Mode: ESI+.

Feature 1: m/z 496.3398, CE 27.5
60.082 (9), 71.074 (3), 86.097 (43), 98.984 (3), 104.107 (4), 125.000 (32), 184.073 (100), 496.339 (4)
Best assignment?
Level 3: LPC 16:0 | C24H50NO7P | [M+H]+.

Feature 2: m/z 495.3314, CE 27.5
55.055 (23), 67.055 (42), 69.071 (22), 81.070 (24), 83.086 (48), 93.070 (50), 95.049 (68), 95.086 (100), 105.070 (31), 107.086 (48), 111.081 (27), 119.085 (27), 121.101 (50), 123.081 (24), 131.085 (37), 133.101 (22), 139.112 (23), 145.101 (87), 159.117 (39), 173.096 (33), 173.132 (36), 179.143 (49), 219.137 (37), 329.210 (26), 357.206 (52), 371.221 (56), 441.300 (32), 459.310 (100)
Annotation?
Fragments: 459.310 C28H43O5+, 145.101 C11H13+, 95.086 C7H11+. C28H47O7+; most likely C28H46O7 as [M+H]+. No structure assigned. Likely class: Steroids and steroid derivatives.

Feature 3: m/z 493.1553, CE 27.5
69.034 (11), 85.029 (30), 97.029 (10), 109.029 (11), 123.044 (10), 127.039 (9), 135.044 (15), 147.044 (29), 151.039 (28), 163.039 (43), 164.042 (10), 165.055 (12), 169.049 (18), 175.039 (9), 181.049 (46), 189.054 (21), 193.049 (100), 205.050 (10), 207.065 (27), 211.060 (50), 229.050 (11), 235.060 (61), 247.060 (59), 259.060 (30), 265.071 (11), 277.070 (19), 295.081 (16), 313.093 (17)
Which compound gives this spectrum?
C20H29O14+; most likely C20H28O14 as [M+H]+. No structure assigned. Likely class: Organooxygen compounds.
Candidates for C20H28O14 [M+H]+, with the chance of each: CC(=O)c1c(O)cc(O)c(C2OC(CO)C(O)C(O)C2O)c1OC1OC(CO)C(O)C(O)C1O (in silico), p=0.05; CC(=O)c1c(O)cc(OC2OC(CO)C(O)C(O)C2O)c(C2OC(CO)C(O)C(O)C2O)c1O (in silico), p=0.04; CC(=O)c1c(OC2OC(CO)C(O)C(O)C2O)cc(O)c(C2OC(CO)C(O)C(O)C2O)c1O, p=0.03; none of these, p=0.88

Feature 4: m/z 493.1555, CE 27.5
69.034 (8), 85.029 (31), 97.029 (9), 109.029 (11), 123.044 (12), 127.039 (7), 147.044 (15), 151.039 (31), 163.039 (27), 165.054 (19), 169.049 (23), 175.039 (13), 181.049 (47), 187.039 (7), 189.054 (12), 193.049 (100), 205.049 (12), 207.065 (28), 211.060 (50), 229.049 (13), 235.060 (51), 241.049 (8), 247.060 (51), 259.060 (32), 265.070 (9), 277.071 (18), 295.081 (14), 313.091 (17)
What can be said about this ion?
The ion is C20H29O14+. Likely class: Organooxygen compounds.

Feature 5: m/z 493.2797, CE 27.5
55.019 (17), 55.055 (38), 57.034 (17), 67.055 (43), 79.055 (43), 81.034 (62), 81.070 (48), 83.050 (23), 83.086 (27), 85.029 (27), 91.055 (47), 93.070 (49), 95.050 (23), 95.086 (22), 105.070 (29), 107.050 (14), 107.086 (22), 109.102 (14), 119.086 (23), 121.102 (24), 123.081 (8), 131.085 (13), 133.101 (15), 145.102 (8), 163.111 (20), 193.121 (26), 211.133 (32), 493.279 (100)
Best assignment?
Best ion formula, uncertain: C27H41O8+.

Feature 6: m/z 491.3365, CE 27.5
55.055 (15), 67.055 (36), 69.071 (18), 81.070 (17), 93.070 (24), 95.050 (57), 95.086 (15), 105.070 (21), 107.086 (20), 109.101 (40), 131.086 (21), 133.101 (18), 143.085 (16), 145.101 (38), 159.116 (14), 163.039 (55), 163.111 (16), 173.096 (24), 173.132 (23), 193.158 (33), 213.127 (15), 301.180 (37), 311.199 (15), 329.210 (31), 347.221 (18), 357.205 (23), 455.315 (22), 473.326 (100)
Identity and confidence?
Peaks explained: 473.326 C29H45O5+, 301.180 C19H25O3+, 163.039 C9H7O3+, 145.101 C11H13+, 109.101 C8H13+, 95.050 C6H7O+. The ion is C29H47O6+. Likely class: Steroids and steroid derivatives.

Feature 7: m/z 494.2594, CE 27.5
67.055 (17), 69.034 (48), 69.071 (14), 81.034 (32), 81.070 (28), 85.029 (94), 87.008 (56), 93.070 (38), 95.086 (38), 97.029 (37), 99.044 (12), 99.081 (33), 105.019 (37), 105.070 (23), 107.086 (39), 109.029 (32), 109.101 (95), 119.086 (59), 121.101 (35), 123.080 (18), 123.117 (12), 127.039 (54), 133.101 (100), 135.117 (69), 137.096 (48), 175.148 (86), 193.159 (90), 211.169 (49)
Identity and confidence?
C22H40NO11+; most likely C22H36O11 as [M+NH4]+. No structure assigned.

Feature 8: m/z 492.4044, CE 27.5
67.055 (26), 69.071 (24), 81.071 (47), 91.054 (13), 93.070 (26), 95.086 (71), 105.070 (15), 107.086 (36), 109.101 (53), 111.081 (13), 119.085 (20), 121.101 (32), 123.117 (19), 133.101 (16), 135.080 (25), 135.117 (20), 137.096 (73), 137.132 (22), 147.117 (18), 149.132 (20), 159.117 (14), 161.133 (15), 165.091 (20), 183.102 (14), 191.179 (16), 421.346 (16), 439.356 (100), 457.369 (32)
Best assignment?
C30H54NO4+; most likely C30H50O4 as [M+NH4]+. No structure assigned.

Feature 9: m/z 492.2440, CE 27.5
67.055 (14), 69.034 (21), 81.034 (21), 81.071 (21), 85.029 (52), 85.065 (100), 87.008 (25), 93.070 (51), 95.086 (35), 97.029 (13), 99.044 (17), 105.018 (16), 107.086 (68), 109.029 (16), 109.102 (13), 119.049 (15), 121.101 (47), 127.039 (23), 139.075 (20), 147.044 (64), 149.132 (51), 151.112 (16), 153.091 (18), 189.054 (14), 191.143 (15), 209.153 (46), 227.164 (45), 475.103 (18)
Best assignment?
Peaks explained: 149.132 C11H17+, 147.044 C9H7O2+, 107.086 C8H11+, 93.070 C7H9+, 85.065 C5H9O+, 85.029 C4H5O2+. C22H38NO11+; most likely C22H34O11 as [M+NH4]+. No structure assigned.

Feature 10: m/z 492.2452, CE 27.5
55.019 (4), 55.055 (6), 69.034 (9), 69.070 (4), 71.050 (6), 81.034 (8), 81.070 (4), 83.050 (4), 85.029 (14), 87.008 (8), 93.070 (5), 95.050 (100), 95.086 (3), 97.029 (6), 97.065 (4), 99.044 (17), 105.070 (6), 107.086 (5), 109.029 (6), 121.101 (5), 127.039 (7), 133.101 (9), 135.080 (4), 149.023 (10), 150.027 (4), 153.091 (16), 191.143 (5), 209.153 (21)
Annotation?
C22H38NO11+; most likely C22H34O11 as [M+NH4]+. No structure assigned.

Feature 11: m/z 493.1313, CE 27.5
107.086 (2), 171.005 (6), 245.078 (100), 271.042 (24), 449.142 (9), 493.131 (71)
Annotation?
C21H26NaO12+; most likely C21H26O12 as [M+Na]+. No structure assigned.
Candidates for C21H26O12 [M+Na]+, with the chance of each: CCCCOC(=O)c1ccccc1C(=O)OC1OC(COC(=O)CC(=O)O)C(O)C(O)C1O (in silico), p=0.14; none of these, p=0.86

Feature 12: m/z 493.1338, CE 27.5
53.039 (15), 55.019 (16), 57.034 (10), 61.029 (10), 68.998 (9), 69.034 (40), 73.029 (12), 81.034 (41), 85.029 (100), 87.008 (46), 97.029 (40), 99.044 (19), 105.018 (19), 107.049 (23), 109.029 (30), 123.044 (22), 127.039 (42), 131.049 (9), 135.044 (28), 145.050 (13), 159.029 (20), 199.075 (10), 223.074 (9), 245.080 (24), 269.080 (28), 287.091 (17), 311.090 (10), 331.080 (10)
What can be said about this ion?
The ion is C23H25O12+. Likely class: Stilbenes.

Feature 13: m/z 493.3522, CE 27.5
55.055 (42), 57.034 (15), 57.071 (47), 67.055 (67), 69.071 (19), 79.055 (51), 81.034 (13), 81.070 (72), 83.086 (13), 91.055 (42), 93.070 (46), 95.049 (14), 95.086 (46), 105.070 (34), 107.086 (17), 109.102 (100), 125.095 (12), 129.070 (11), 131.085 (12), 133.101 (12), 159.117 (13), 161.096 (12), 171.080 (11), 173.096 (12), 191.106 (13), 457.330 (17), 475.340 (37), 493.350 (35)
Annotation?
The ion is C29H49O6+.

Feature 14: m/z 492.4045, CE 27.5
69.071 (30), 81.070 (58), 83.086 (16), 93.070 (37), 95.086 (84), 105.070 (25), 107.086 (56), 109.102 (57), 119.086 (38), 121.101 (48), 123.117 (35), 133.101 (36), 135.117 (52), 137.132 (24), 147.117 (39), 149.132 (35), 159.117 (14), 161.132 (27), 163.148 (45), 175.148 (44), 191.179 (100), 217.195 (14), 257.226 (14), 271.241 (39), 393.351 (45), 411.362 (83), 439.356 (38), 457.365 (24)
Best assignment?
C30H54NO4+; most likely C30H50O4 as [M+NH4]+. No structure assigned. Likely class: Prenol lipids.

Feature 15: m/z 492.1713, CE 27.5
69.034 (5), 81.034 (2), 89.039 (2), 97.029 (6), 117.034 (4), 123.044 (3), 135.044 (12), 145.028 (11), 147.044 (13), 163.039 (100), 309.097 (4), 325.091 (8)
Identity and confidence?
C20H30NO13+; most likely C20H26O13 as [M+NH4]+. No structure assigned.

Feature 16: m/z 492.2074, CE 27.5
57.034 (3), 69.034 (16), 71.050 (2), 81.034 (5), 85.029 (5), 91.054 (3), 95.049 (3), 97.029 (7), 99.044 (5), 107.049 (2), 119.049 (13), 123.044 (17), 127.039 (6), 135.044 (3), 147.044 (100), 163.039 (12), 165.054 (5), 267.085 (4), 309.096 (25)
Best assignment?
C21H34NO12+; most likely C21H30O12 as [M+NH4]+. No structure assigned. Likely class: Fatty Acyls.

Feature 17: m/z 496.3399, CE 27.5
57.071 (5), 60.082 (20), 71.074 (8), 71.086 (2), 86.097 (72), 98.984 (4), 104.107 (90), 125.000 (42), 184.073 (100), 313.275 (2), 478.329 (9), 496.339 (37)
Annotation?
Assigned ions: 184.073 C5H15NO4P+, 104.107 C5H14NO+. Level 3: LPC 16:0 | C24H50NO7P | [M+H]+.

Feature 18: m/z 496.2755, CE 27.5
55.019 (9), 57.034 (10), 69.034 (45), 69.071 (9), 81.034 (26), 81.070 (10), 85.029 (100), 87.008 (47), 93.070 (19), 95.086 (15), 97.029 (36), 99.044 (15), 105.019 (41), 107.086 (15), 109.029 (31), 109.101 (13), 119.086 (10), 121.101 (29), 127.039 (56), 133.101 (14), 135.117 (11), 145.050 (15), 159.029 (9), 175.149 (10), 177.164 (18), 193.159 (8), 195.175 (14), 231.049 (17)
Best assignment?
C22H42NO11+; most likely C22H38O11 as [M+NH4]+. No structure assigned.

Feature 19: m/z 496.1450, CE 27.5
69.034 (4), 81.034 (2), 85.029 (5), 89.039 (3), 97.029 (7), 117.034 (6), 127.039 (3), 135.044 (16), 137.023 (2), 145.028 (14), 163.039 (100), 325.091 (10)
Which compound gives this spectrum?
C22H26NO12+; most likely C22H22O12 as [M+NH4]+. No structure assigned. Likely class: Organooxygen compounds.
Candidates for C22H22O12 [M+NH4]+, with the chance of each: O=C(C=Cc1ccc(O)c(O)c1)OCC1OC(Oc2ccc(C(=O)O)cc2O)C(O)C(O)C1O, p=0.22; O=C(C=Cc1ccc(O)c(O)c1)OC1C(O)C(CO)OC(Oc2ccc(C(=O)O)cc2O)C1O (in silico), p=0.08; none of these, p=0.70

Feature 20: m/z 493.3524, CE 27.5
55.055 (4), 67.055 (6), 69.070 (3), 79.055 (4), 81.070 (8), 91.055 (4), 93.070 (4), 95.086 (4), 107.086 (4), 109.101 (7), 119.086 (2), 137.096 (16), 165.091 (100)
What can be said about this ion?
The ion is C29H49O6+. Likely class: Prenol lipids.

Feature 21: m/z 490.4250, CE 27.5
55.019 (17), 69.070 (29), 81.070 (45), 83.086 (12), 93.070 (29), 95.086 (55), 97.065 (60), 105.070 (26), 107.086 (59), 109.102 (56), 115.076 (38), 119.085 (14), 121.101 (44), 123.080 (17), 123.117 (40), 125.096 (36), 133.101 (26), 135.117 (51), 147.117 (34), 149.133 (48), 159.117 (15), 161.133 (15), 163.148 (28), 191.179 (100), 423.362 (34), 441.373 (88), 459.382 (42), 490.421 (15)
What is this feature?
The ion is C31H56NO3+.

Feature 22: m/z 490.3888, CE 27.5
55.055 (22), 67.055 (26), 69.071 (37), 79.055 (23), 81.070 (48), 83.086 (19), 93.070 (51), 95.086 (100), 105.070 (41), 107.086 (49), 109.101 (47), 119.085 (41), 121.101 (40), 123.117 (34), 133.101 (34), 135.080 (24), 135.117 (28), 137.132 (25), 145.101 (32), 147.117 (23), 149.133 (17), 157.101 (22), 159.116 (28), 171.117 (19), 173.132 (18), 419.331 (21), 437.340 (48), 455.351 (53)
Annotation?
Peaks explained: 455.351 C30H47O3+, 109.101 C8H13+, 107.086 C8H11+, 95.086 C7H11+, 93.070 C7H9+, 81.070 C6H9+. C30H52NO4+; most likely C30H48O4 as [M+NH4]+. No structure assigned. Likely class: Prenol lipids.

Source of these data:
Source given for the study: Alsophila spinulosa
Mass spectrometer: Q Exactive
Project: Reference metabolome of Alsophila spinulosa, several tissues, redundant spectra removed
